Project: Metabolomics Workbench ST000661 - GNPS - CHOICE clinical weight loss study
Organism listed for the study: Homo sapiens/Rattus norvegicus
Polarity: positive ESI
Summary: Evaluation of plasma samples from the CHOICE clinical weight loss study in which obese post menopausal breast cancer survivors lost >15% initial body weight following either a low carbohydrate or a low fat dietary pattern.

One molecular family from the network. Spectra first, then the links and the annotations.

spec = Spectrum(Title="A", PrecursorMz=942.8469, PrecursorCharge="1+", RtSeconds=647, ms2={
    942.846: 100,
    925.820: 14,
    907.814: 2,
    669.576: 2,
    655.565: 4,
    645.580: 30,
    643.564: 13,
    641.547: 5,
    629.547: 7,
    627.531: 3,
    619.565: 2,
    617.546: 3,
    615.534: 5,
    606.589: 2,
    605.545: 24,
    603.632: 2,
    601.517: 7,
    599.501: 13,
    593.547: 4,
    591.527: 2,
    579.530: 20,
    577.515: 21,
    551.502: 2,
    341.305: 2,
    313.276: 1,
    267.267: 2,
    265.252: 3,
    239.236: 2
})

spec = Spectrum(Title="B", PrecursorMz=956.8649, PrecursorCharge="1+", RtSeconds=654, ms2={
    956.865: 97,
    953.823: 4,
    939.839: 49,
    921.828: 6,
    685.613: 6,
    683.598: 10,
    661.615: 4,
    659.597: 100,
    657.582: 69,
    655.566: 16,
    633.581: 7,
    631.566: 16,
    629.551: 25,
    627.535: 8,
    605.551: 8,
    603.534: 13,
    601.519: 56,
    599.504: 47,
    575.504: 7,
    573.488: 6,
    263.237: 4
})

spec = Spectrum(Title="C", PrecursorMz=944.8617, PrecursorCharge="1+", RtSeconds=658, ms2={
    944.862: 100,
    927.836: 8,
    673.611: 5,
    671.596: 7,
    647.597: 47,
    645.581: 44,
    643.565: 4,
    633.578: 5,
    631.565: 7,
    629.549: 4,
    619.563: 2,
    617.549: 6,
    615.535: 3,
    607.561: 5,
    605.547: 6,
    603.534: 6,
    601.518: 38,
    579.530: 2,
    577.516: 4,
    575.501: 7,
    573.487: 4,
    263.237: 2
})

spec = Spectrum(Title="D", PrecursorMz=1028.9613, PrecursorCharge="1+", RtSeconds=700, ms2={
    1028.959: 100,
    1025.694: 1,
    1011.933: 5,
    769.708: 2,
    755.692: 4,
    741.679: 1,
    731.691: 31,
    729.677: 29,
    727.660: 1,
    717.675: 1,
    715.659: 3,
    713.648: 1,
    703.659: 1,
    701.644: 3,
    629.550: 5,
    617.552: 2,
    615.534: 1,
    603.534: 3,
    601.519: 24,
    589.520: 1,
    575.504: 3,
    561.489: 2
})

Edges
D = C +C6H12 (84.100)
B = C +C (12.003)
C = A +H2 (2.015)

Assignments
C: Lipid: TG 57:3 (C60H110O6, [M+NH4]+). Only the total of carbons and double bonds is known.
D: C66H126NO6+; most likely C66H122O6 as [M+NH4]+. No structure assigned. Likely class: Glycerolipids.
B: Assigned ions: 659.597 C43H79O4+, 657.582 C43H77O4+, 601.519 C39H69O4+. Lipid: TG 58:4 (C61H110O6, [M+NH4]+). Sum composition; the individual chains are not resolved.
A: Peaks explained: 925.820 C60H109O6+, 645.580 C42H77O4+, 643.564 C42H75O4+. Level 3: TG 57:4 | C60H108O6 | [M+NH4]+. Sum composition; the individual chains are not resolved.
